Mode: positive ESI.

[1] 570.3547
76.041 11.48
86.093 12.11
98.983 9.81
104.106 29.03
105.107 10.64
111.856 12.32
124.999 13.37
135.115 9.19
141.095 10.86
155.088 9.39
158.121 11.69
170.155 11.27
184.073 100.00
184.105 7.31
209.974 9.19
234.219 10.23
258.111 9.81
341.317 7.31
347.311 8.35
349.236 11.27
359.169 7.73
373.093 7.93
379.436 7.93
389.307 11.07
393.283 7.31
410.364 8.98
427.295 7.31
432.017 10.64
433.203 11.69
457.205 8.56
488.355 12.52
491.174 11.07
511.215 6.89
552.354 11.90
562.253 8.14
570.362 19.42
LPC 22:5, C30H52NO7P, [M+H]+; lysophosphatidylcholine by its class-specific fragments. Double-bond position and branching are not determined. Observed at 411 s.
Annotated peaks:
427.295 C24H44O4P+
410.364 C25H48NO3+
349.236 C21H33O4+
341.317 C25H41+
170.155 C10H20NO+
135.115 C10H15+
124.999 C2H6O4P+
104.106 C5H14NO+
98.983 H4O4P+

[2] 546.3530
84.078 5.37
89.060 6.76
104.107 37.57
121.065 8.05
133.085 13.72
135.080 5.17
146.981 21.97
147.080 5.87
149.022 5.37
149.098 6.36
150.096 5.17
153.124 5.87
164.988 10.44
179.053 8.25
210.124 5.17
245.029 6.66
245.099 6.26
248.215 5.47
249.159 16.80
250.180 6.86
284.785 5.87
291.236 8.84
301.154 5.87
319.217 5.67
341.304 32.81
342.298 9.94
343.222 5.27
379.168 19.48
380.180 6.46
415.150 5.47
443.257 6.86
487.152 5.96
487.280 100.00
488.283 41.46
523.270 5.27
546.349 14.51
Lipid LPC 18:0 (C26H54NO7P, [M+Na]+); chains and positions are not fixed. Observed at 446 s.
Annotated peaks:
546.349 C26H54NNaO7P+ precursor
487.280 C23H45NaO7P+ (loss of C3H9N)
343.222 C15H36O6P+
342.298 C20H40NO3+
341.304 C21H41O3+
301.154 C13H27NaO4P+
250.180 C15H24NO2+
153.124 C8H18NaO+
149.022 C8H5O3+
147.080 C10H11O+
146.981 C2H5NaO4P+
135.080 C9H11O+
121.065 C8H9O+
104.107 C5H14NO+

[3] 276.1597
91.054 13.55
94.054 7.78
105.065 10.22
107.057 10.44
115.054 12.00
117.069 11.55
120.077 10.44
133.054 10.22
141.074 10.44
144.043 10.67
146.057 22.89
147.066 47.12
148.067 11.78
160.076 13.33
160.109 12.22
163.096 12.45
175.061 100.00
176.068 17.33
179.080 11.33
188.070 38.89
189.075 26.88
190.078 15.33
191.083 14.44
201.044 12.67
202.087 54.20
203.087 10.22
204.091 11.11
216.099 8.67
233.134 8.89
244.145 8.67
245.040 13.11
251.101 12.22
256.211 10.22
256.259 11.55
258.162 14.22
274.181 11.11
Likely formula C16H21NO3 ([M+H]+, ion C16H22NO3+). Likely class: Quinolines and derivatives. Observed at 515 s.
Annotated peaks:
202.087 C12H12NO2+ (loss of C4H10O)
188.070 C11H10NO2+ (loss of C5H12O)
160.076 C10H10NO+
144.043 C9H6NO+
117.069 C9H9+
115.054 C9H7+
91.054 C7H7+
Ranked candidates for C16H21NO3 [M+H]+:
0.11 3-hydroxy-2-(7-hydroxyheptyl)-1H-quinolin-4-one, OCCCCCCCc1nc2ccccc2c(O)c1O (in silico)
0.89 not listed

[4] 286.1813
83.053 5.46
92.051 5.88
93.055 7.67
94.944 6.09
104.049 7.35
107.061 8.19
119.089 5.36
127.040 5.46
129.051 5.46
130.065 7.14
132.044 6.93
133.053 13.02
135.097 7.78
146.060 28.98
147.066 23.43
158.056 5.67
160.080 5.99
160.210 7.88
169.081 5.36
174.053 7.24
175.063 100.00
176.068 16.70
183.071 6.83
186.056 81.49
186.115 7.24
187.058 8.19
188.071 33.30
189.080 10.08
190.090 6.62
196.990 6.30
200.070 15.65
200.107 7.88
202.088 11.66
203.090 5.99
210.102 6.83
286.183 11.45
Likely formula C18H23NO2 ([M+H]+, ion C18H24NO2+). Likely class: Quinolines and derivatives. Observed at 772 s.
Annotated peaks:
286.183 C18H24NO2+ precursor
200.107 C13H14NO+ (loss of C5H10O)
200.070 C12H10NO2+ (loss of C6H14)
188.071 C11H10NO2+ (loss of C7H14)
174.053 C10H8NO2+
146.060 C9H8NO+
132.044 C8H6NO+
130.065 C9H8N+
104.049 C7H6N+
Ranked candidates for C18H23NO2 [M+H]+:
0.30 1-hydroxy-2-(non-1-en-1-yl)quinolin-4-one, CCCCCCCC=Cc1cc(=O)c2ccccc2n1O
0.12 CCCCCCCC=Cc1[nH]c2ccccc2c(=O)c1O (in silico)
0.58 not listed

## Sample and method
Species named by the depositors: Homo sapiens
Instrument: maXis
Preparation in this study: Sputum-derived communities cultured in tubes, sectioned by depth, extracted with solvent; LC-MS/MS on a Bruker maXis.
Material: sputum culture section
Project: 3D WinCF Tubes
